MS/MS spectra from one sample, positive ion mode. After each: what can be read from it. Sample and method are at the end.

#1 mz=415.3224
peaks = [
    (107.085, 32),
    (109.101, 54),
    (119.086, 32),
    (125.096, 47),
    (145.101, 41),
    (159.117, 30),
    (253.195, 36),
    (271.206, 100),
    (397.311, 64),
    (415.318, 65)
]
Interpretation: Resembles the [M+H]+ spectrum of 24-oxocholesterol (LMST01010133) (CC(C)C(=O)CCC(C)C1CCC2C3CC=C4CC(O)CCC4(C)C3CCC12C, m/z 401.3414); the precursor differs by +O -H2. Ion C27H43O3+, neutral C27H42O3. Treat the relationship as a lead only. Elutes at 5.2 min.
Peak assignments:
- 107.085: C8H11+
- 109.101: C8H13+
- 119.086: C9H11+
- 125.096: C8H13O+
- 145.101: C11H13+
- 159.117: C12H15+
- 253.195: C19H25+
- 271.206: C19H27O+
- 397.311: C27H41O2+ (H2O lost)
- 415.318: C27H43O3+ (precursor)

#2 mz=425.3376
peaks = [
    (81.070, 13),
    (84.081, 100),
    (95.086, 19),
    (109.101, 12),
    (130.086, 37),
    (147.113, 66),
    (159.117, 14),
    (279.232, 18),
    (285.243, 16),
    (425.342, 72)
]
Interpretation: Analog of FA 18:3 amide of lysine; mass difference +18.0106, +H2O. Ion formula C24H45N2O4+. The formula is firmer than the structure. Elutes at 5.4 min.
Peak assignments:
- 81.070: C6H9+
- 84.081: C5H10N+
- 95.086: C7H11+
- 109.101: C8H13+
- 130.086: C6H12NO2+
- 147.113: C6H15N2O2+
- 159.117: C12H15+
- 279.232: C18H31O2+
- 425.342: C24H45N2O4+ (precursor)

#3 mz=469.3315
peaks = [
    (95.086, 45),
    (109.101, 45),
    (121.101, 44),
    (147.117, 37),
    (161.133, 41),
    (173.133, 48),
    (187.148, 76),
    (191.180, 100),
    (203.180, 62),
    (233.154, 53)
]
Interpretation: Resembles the [M+H-H2O]+ spectrum of 3-O-acetyl-11-hydroxy-beta-boswellic acid (CC(=O)OC1CCC2(C)C(CCC3(C)C2C(O)C=C2C4C(C)C(C)CCC4(C)CCC23C)C1(C)C(=O)O, m/z 497.3625); the precursor differs by -C2H4. Ion formula C30H45O4+. The scaffold is a hypothesis. Elutes at 5.4 min.
Peak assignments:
- 95.086: C7H11+
- 109.101: C8H13+
- 147.117: C11H15+
- 161.133: C12H17+
- 173.133: C13H17+
- 187.148: C14H19+
- 191.180: C14H23+
- 203.180: C15H23+
- 233.154: C15H21O2+

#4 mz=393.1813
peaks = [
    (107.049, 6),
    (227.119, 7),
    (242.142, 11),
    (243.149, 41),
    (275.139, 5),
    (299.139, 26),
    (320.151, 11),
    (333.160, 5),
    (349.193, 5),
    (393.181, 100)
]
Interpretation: Composition C23H25N2O4+; not identified further. Estimated probability 0.96. Elutes at 5.5 min.
Peak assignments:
- 107.049: C7H7O+
- 227.119: C14H15N2O+
- 242.142: C15H18N2O+•
- 243.149: C15H19N2O+
- 275.139: C15H19N2O3+
- 299.139: C17H19N2O3+ (C6H6O lost)
- 320.151: C20H20N2O2+•
- 333.160: C21H21N2O2+ (C2H4O2 lost)
- 393.181: C23H25N2O4+ (precursor)

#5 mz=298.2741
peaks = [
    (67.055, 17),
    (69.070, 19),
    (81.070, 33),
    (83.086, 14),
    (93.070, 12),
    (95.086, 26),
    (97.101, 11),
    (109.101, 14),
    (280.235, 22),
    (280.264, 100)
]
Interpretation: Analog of SPB 17:1;O2; mass difference +12.0000, +C. Ion C18H36NO2+, neutral C18H35NO2. The formula is firmer than the structure. Elutes at 5.6 min.
Peak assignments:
- 67.055: C5H7+
- 69.070: C5H9+
- 81.070: C6H9+
- 83.086: C6H11+
- 93.070: C7H9+
- 95.086: C7H11+
- 97.101: C7H13+
- 109.101: C8H13+
- 280.264: C18H34NO+ (H2O lost)

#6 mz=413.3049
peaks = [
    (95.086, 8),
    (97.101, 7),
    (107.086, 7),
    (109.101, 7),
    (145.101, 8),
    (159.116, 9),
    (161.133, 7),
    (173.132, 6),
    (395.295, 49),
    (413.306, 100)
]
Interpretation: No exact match. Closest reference: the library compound, CC(CCCC(CO)C(=O)O)C1CCC2C3C(O)CC4CC(O)CCC4(C)C3CC(O)C12C ([M+H-2H2O]+ 431.3156), shifted by -18.0106 (-H2O). Ion formula C27H41O3+. Treat the relationship as a lead only. Elutes at 5.9 min.
Peak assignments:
- 95.086: C7H11+
- 107.086: C8H11+
- 109.101: C8H13+
- 145.101: C11H13+
- 159.116: C12H15+
- 161.133: C12H17+
- 173.132: C13H17+
- 395.295: C27H39O2+ (H2O lost)
- 413.306: C27H41O3+ (precursor)

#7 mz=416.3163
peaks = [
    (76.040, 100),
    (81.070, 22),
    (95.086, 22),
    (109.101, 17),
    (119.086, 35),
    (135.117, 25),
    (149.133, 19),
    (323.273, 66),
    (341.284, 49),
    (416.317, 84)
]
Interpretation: C26H43NO4, seen as [M+H-H2O]+. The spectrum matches Glycolithocholic acid, CC(CCC(=O)NCC(=O)O)C1CCC2C3CCC4CC(O)CCC4(C)C3CCC12C (MSI level 2). Stereochemistry is not determined. Class: Lipids and lipid-like molecules / Steroids and steroid derivatives. Elutes at 5.9 min.
Peak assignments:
- 76.040: C2H6NO2+
- 81.070: C6H9+
- 95.086: C7H11+
- 109.101: C8H13+
- 119.086: C9H11+
- 135.117: C10H15+
- 149.133: C11H17+
- 323.273: C24H35+ (C2H7NO3 lost)
- 341.284: C24H37O+ (C2H5NO2 lost)
- 416.317: C26H42NO3+ (precursor)

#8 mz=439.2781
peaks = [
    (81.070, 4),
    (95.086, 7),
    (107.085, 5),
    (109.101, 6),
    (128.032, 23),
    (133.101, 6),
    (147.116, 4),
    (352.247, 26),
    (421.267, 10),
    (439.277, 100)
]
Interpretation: Ion C21H40N2NaO6+, likely [M+Na]+ of C21H40N2O6; structure open. Likely class: Carboxylic acids and derivatives. Estimated probability 0.96. Elutes at 6.1 min.
Ranked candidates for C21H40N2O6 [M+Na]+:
- CCCCCCCCCCCCCC(O)CC(=O)NCC(=O)NC(CO)C(=O)O (in silico) 0.09
- CC(C)CCCCCCCCCCC(O)CC(=O)NCC(=O)NC(CO)C(=O)O (in silico) 0.07
- not listed 0.84
Peak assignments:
- 81.070: C6H9+
- 95.086: C7H11+
- 107.085: C8H11+
- 109.101: C8H13+
- 128.032: C3H7NNaO3+
- 133.101: C10H13+
- 147.116: C11H15+
- 352.247: C18H35NNaO4+ (C3H5NO2 lost)
- 421.267: C21H38N2NaO5+ (H2O lost)
- 439.277: C21H40N2NaO6+ (precursor)

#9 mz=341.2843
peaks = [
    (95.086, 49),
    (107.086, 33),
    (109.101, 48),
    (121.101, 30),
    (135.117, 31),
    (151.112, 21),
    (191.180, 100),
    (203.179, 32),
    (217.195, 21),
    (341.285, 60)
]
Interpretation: Level 3: related to the [M+H]+ ion of 17(21)-Hopen-6-one, CC(C)C1=C2CCC3(C)C(CCC4C5(C)CCCC(C)(C)C5C(=O)CC43C)C2(C)CC1, with -C6H12 (-84.0939 Da). That gives C24H36O ([M+H]+). The link is tentative. Elutes at 6.1 min.
Peak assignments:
- 95.086: C7H11+
- 107.086: C8H11+
- 109.101: C8H13+
- 135.117: C10H15+
- 151.112: C10H15O+
- 191.180: C14H23+
- 203.179: C15H23+
- 217.195: C16H25+
- 341.285: C24H37O+ (precursor)

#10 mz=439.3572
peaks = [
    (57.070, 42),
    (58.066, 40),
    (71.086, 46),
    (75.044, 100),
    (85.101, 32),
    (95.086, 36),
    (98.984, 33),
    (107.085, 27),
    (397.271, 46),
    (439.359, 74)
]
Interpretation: Composition C30H47O2+; not identified further. Estimated probability 0.98. Elutes at 6.2 min.
Peak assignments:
- 57.070: C4H9+
- 71.086: C5H11+
- 75.044: C3H7O2+
- 85.101: C6H13+
- 95.086: C7H11+
- 107.085: C8H11+
- 439.359: C30H47O2+ (precursor)

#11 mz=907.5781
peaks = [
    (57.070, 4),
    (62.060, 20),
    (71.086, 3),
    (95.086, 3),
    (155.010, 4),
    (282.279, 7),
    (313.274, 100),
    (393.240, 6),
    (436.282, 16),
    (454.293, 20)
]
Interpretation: Composition C42H89N2O14P2+; not identified further. Likely class: Glycerophospholipids. Estimated probability 0.99. Elutes at 6.2 min.
Peak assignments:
- 62.060: C2H8NO+
- 282.279: C18H36NO+
- 313.274: C19H37O3+
- 436.282: C21H43NO6P+
- 454.293: C21H45NO7P+

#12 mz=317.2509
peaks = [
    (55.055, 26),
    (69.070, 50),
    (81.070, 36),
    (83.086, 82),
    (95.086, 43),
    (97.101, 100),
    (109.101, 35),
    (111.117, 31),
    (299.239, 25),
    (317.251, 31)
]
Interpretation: Ion formula probably C18H37O2S+. Estimated probability 0.69. Elutes at 6.2 min.
Ranked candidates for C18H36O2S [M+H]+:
- 17-methylsulfinylheptadecan-2-one, CC(=O)CCCCCCCCCCCCCCCS(C)=O 0.15
- not listed 0.85
Peak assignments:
- 55.055: C4H7+
- 69.070: C5H9+
- 81.070: C6H9+
- 83.086: C6H11+
- 95.086: C7H11+
- 97.101: C7H13+
- 109.101: C8H13+
- 111.117: C8H15+
- 317.251: C18H37O2S+ (precursor)

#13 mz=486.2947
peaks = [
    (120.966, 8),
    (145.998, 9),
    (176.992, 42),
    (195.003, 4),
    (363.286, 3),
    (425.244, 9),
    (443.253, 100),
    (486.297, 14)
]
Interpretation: Lipid LPE O-18:2 (C23H46NO6P, [M+Na]+); chains and positions are not fixed. Estimated probability 0.90. Elutes at 6.5 min.
Peak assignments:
- 145.998: C2H6NNaO3P+
- 176.992: C3H7NaO5P+
- 195.003: C3H9NaO6P+
- 425.244: C21H39NaO5P+ (C2H7NO lost)
- 443.253: C21H41NaO6P+ (C2H5N lost)
- 486.297: C23H46NNaO6P+ (precursor)

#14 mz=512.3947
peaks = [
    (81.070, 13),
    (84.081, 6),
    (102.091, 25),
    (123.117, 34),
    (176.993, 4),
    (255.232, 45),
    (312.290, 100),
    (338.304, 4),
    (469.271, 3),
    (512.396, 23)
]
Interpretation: Ion formula probably C29H54NO6+. Estimated probability 0.77. Elutes at 6.7 min.
Peak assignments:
- 81.070: C6H9+
- 84.081: C5H10N+
- 102.091: C5H12NO+
- 123.117: C9H15+
- 255.232: C16H31O2+
- 312.290: C19H38NO2+
- 512.396: C29H54NO6+ (precursor)

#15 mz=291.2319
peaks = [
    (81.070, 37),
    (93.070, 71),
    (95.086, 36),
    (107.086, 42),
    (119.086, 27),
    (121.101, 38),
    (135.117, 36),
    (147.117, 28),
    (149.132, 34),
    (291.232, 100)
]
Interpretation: Level 3: related to FA 18:4, with +CH2 (+14.0157 Da). Formula C19H30O2, [M+H]+. Likely change: one more CH2 (methylated form or homolog). The link is tentative. Elutes at 6.7 min.
Peak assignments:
- 81.070: C6H9+
- 93.070: C7H9+
- 95.086: C7H11+
- 107.086: C8H11+
- 119.086: C9H11+
- 135.117: C10H15+
- 147.117: C11H15+
- 149.132: C11H17+
- 291.232: C19H31O2+ (precursor)

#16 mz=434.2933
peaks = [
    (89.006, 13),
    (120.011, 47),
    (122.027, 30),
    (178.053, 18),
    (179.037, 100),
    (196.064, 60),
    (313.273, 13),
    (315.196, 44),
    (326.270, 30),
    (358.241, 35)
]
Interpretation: Ion C22H44NO5S+, likely [M+H]+ of C22H43NO5S; structure open. Likely class: Carboxylic acids and derivatives. Estimated probability 0.97. Elutes at 6.8 min.
Ranked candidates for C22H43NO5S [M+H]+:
- CCCCCCCCCCCCCCCC(=O)NC(CSCC(O)CO)C(=O)O 0.50
- CCCCCCCCCCCCCCCC(=O)NC(CSC(CO)CO)C(=O)O 0.09
- not listed 0.41
Peak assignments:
- 89.006: C3H5OS+
- 120.011: C3H6NO2S+
- 122.027: C3H8NO2S+
- 178.053: C6H12NO3S+
- 179.037: C6H11O4S+
- 196.064: C6H14NO4S+
- 313.273: C19H37O3+
- 326.270: C19H36NO3+
- 358.241: C19H36NO3S+ (C3H8O2 lost)

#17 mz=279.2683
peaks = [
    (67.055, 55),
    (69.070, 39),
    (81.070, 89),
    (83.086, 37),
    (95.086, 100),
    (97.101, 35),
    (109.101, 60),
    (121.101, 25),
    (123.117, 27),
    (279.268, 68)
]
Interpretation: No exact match. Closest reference: FA 16:1 ([M+H-H2O]+ 237.2213), shifted by +42.0470 (+C3H6). That gives C19H35O+. Suggests C3H6 more (longer chain). The link is tentative. Elutes at 7.3 min.
Peak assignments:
- 67.055: C5H7+
- 69.070: C5H9+
- 81.070: C6H9+
- 83.086: C6H11+
- 95.086: C7H11+
- 97.101: C7H13+
- 109.101: C8H13+
- 123.117: C9H15+
- 279.268: C19H35O+ (precursor)

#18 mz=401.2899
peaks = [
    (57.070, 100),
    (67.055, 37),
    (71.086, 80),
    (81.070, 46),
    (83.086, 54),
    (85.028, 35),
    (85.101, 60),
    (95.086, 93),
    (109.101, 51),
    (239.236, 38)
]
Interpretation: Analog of Ascorbyl palmitate (CCCCCCCCCCCCCCCC(=O)OCC(O)C1OC(=O)C(O)=C1O); mass difference -13.9793, +H2 -O. That gives C22H40O6 ([M+H]+). Suggests a carbonyl reduced to CH2. The link is tentative. Elutes at 7.5 min.
Peak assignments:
- 57.070: C4H9+
- 67.055: C5H7+
- 71.086: C5H11+
- 81.070: C6H9+
- 83.086: C6H11+
- 85.028: C4H5O2+
- 85.101: C6H13+
- 95.086: C7H11+
- 109.101: C8H13+
- 239.236: C16H31O+

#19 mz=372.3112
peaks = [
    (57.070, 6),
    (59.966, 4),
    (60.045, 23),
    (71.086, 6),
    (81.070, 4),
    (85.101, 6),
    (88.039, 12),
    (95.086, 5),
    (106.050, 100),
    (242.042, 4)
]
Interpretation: Putatively Ser-C18:0 (C21H41NO4, [M+H]+): CCCCCCCCCCCCCCCCCC(=O)NC(CO)C(=O)O Chain, branch and double-bond positions are not determined. Elutes at 7.7 min.
Peak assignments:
- 57.070: C4H9+
- 60.045: C2H6NO+
- 85.101: C6H13+
- 88.039: C3H6NO2+
- 106.050: C3H8NO3+

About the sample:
Source given for the study: environmental samples
Instrument: Q Exactive
Study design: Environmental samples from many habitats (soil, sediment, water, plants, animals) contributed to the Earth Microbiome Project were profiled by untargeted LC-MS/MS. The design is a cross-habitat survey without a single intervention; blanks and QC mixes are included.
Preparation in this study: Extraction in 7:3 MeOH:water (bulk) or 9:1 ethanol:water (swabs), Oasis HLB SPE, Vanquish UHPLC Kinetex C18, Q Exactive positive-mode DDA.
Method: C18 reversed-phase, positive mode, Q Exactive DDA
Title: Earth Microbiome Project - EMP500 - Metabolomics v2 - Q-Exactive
